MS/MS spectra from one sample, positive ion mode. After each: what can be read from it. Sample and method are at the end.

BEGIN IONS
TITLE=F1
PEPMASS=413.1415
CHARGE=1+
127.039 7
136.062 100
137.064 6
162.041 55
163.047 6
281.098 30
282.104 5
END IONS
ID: N6-Threonylcarbamoyladenosine, C15H20N6O8, [M+H]+, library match (level 2). SMILES CC(O)C(NC(=O)Nc1ncnc2c1ncn2C1OC(CO)C(O)C1O)C(=O)O. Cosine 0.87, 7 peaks. RT = 147 s.
Annotated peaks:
  281.098 C10H13N6O4+
  162.041 C6H4N5O+
  136.062 C5H6N5+ protonated adenine

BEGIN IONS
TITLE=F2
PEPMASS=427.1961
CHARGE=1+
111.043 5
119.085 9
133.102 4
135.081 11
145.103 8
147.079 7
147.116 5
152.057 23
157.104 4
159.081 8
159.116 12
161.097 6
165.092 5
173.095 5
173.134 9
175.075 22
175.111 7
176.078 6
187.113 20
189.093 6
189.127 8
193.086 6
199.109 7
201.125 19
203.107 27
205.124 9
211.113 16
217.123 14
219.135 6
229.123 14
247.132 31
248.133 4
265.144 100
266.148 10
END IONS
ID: Likely formula C21H30O9 ([M+H]+, ion C21H31O9+). (p = 0.92). RT = 114 s.
Annotated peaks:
  265.144 C15H21O4+
  247.132 C15H19O3+
  229.123 C15H17O2+
  217.123 C14H17O2+
  203.107 C13H15O2+
  193.086 C11H13O3+
  189.127 C13H17O+
  175.111 C12H15O+
  175.075 C11H11O2+
  161.097 C11H13O+
  159.116 C12H15+
  159.081 C11H11O+
  147.116 C11H15+
  133.102 C10H13+
  119.085 C9H11+
  111.043 C6H7O2+

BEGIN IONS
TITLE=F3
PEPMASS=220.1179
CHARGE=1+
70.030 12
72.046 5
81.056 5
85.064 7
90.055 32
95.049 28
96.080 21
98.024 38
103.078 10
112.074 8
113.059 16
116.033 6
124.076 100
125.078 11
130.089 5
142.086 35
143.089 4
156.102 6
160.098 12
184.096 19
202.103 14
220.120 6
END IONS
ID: C9H17NO5, [M+H]+: pantothenic acid or an isomer (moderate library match). OC(=O)CCNC(=O)C(O)C(C)(C)CO. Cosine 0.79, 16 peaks. RT = 38 s.
Annotated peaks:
  220.120 C9H18NO5+ (precursor)
  184.096 C9H14NO3+ loss of 2 H2O
  142.086 C7H12NO2+ loss of C2H6O3
  124.076 C7H10NO+ loss of C2H8O4
  116.033 C4H6NO3+
  113.059 C6H9O2+
  98.024 C4H4NO2+
  96.080 C6H10N+
  95.049 C6H7O+
  90.055 C3H8NO2+
  85.064 C5H9O+

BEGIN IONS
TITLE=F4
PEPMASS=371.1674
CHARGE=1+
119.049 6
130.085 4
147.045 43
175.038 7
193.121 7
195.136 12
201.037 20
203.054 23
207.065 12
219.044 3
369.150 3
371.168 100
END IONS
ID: Likely formula C16H28O8 ([M+Na]+, ion C16H28NaO8+). (p = 0.95). RT = 129 s.
Annotated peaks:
  371.168 C16H28NaO8+ (precursor)
  203.054 C8H11O6+
  201.037 C6H10NaO6+
  195.136 C10H20NaO2+
  193.121 C12H17O2+
  175.038 C10H7O3+
  147.045 C9H7O2+
  119.049 C8H7O+

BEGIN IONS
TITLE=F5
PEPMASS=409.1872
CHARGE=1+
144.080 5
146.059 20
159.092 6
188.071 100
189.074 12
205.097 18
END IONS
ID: Composition C22H25N4O4+; not identified further. (p = 0.99). RT = 57 s.
Annotated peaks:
  205.097 C11H13N2O2+
  188.071 C11H10NO2+
  159.092 C10H11N2+
  146.059 C9H8NO+
  144.080 C10H10N+
Candidates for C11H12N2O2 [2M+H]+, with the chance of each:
  Tryptophan, NC(Cc1c[nH]c2ccccc12)C(=O)O: 0.30
  other: 0.70

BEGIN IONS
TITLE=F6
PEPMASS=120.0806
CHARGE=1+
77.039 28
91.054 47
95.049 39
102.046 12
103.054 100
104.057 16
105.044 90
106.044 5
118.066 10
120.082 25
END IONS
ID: Composition C8H10N+; not identified further. Possibly formed in the source. (p = 1.00). RT = 30 s.
Annotated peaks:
  120.082 C8H10N+ (precursor)
  103.054 C8H7+ loss of NH3
  102.046 C8H6+•
  91.054 C7H7+ loss of CH3N
  77.039 C6H5+ loss of C2H5N

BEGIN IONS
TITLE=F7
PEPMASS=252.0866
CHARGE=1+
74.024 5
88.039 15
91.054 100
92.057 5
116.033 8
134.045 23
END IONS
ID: Phenylacetylaspartic acid, C12H13NO5, [M+H]+, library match (level 2). SMILES O=C(O)CC(NC(=O)Cc1ccccc1)C(=O)O. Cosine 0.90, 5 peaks. RT = 140 s.
Annotated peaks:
  134.045 C4H8NO4+
  91.054 C7H7+ benzyl/tropylium
  88.039 C3H6NO2+
  74.024 C2H4NO2+

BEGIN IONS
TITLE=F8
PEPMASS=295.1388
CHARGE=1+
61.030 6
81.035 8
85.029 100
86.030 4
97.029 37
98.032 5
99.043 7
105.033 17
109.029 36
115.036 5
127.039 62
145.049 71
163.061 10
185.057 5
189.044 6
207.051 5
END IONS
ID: Likely formula C12H22O8 ([M+H]+, ion C12H23O8+). (p = 0.96). RT = 110 s.
Annotated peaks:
  145.049 C6H9O4+
  127.039 C6H7O3+
  109.029 C6H5O2+
  105.033 C7H5O+
  99.043 C5H7O2+
  97.029 C5H5O2+
  85.029 C4H5O2+

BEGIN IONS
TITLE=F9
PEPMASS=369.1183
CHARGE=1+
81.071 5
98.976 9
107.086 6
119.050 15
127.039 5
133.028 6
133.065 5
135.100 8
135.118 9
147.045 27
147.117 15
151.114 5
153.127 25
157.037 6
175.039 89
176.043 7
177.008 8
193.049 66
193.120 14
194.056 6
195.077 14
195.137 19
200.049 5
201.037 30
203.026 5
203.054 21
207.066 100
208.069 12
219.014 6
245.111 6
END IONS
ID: Composition C17H21O9+; not identified further. (p = 0.96). RT = 138 s.
Annotated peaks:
  219.014 C7H7O8+
  207.066 C11H11O4+
  203.054 C8H11O6+
  193.049 C10H9O4+
  175.039 C10H7O3+
  153.127 C10H17O+
  147.117 C11H15+
  147.045 C9H7O2+
  133.065 C9H9O+
  133.028 C8H5O2+
  127.039 C6H7O3+
  119.050 C8H7O+
  81.071 C6H9+
Candidates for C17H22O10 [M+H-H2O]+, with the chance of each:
  Sinapoylhexoside, COc1cc(C=CC(=O)OC2OC(CO)C(O)C(O)C2O)cc(OC)c1O: 0.06
  COc1cc(C=CC(=O)OCC(O)C(O)C(O)C(O)C=O)cc(OC)c1O: 0.04
  other: 0.90

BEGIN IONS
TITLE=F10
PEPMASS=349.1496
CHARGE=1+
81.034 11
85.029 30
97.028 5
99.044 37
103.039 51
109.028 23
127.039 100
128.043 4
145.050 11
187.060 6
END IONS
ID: Composition C15H25O9+; not identified further. (p = 1.00). RT = 162 s.
Annotated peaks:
  187.060 C8H11O5+
  145.050 C6H9O4+
  127.039 C6H7O3+
  109.028 C6H5O2+
  103.039 C4H7O3+
  99.044 C5H7O2+
  97.028 C5H5O2+
  85.029 C4H5O2+
  81.034 C5H5O+
Candidates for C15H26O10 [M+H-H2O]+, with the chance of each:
  CC(C)OC1OC(COC(=O)CC(C)(O)CC(=O)O)C(O)C(O)C1O: 0.30
  CC(C)OC1OC(CO)C(OC(=O)CC(C)(O)CC(=O)O)C(O)C1O: 0.07
  other: 0.63

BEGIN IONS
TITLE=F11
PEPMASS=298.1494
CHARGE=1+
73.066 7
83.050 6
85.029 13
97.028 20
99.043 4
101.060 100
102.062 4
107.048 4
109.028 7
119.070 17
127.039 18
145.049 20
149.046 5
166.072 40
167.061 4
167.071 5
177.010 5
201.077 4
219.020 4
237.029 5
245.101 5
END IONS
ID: Composition C11H24NO8+; not identified further. (p = 1.00). RT = 27 s.
Annotated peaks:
  245.101 C11H17O6+ loss of 2 H2O + NH3
  166.072 C5H12NO5+
  145.049 C6H9O4+
  127.039 C6H7O3+
  119.070 C5H11O3+
  109.028 C6H5O2+
  107.048 C7H7O+
  101.060 C5H9O2+
  97.028 C5H5O2+
  85.029 C4H5O2+
  83.050 C5H7O+
  73.066 C4H9O+

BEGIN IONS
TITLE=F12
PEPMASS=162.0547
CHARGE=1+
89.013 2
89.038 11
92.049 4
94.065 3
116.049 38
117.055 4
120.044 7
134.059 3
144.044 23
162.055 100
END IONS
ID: Composition C9H8NO2+; not identified further. (p = 1.00). RT = 70 s.
Annotated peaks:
  162.055 C9H8NO2+ (precursor)
  144.044 C9H6NO+ loss of H2O
  120.044 C7H6NO+ loss of C2H2O
  116.049 C8H6N+ loss of CH2O2
  92.049 C6H6N+ loss of C3H2O2
  89.038 C7H5+ loss of C2H3NO2

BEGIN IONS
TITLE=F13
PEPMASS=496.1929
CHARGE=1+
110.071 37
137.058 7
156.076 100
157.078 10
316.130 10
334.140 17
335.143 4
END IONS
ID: Likely formula C22H29N3O10 ([M+H]+, ion C22H30N3O10+). Likely class: Carboxylic acids and derivatives. (p = 0.98). RT = 74 s.
Annotated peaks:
  334.140 C16H20N3O5+
  316.130 C16H18N3O4+
  156.076 C6H10N3O2+
  110.071 C5H8N3+
Candidates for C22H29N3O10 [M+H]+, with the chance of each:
  COc1ccc(CCC(=O)NC(Cc2cnc[nH]2)C(=O)O)c(OC2OC(CO)C(O)C(O)C2O)c1 (in silico): 0.13
  COc1cc(CCC(=O)NC(Cc2cnc[nH]2)C(=O)O)ccc1OC1OC(CO)C(O)C(O)C1O (in silico): 0.06
  other: 0.81

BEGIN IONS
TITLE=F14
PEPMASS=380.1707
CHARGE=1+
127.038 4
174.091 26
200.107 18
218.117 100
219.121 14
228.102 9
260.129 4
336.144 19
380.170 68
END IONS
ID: Likely formula C19H25NO7 ([M+H]+, ion C19H26NO7+). (p = 0.97). RT = 161 s.
Annotated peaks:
  380.170 C19H26NO7+ (precursor)
  336.144 C17H22NO6+ loss of C2H4O
  228.102 C14H14NO2+
  218.117 C13H16NO2+
  200.107 C13H14NO+
  174.091 C11H12NO+
  127.038 C6H7O3+

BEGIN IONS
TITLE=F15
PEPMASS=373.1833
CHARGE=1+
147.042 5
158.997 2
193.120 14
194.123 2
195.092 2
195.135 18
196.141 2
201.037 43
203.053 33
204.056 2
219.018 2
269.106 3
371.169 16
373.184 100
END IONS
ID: Likely formula C16H30O8 ([M+Na]+, ion C16H30NaO8+). (p = 0.97). RT = 133 s.
Annotated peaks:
  373.184 C16H30NaO8+ (precursor)
  203.053 C6H12NaO6+
  201.037 C6H10NaO6+
  195.135 C10H20NaO2+
  193.120 C10H18NaO2+

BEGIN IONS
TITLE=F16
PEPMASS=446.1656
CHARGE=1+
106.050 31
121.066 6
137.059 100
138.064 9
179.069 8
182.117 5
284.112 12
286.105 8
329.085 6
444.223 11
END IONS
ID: Likely formula C19H27NO11 ([M+H]+, ion C19H28NO11+). (p = 0.92). RT = 155 s.
Annotated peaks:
  284.112 C13H18NO6+
  182.117 C10H16NO2+
  137.059 C8H9O2+
  106.050 C3H8NO3+

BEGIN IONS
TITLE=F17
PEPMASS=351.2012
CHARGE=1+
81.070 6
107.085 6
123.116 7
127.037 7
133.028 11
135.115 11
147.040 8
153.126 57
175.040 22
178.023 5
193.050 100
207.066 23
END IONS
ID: Likely formula C16H30O8 ([M+H]+, ion C16H31O8+). Another ion of the same compound would help confirm this. (p = 0.92). RT = 135 s.
Annotated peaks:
  193.050 C10H9O4+
  175.040 C10H7O3+
  153.126 C10H17O+
  133.028 C8H5O2+
  123.116 C9H15+
  107.085 C8H11+
  81.070 C6H9+

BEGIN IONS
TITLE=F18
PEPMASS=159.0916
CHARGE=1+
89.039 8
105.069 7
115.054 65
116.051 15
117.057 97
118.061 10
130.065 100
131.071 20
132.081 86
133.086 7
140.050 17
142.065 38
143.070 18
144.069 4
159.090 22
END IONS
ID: Likely formula C10H10N2 ([M+H]+, ion C10H11N2+). Likely class: Indoles and derivatives. (p = 0.94). RT = 55 s.
Annotated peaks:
  159.090 C10H11N2+ (precursor)
  142.065 C10H8N+ loss of NH3
  132.081 C9H10N+ loss of HCN
  130.065 C9H8N+ loss of CH3N
  117.057 C8H7N+•
  115.054 C9H7+ loss of CH4N2
  89.039 C7H5+ loss of C3H6N2
Candidates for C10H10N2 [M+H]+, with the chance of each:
  1,2,3,4-tetrahydropyrrolo[2,3-b]indole, c1ccc2c3c([nH]c2c1)NCC3: 0.39
  3-(aziridin-2-yl)-1H-indole, c1ccc2c(C3CN3)c[nH]c2c1: 0.10
  2-(1H-indol-3-yl)ethanimine, N=CCc1c[nH]c2ccccc12: 0.06
  other: 0.45

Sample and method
Source given for the study: food metagenome
MS platform: maXis
Method: dilution 1x
Extract: ethanol
Material: polluted grapefruit outer skin, washed, unexposed to air
Data set: GFOP - Food - Plate16 fruit/veg
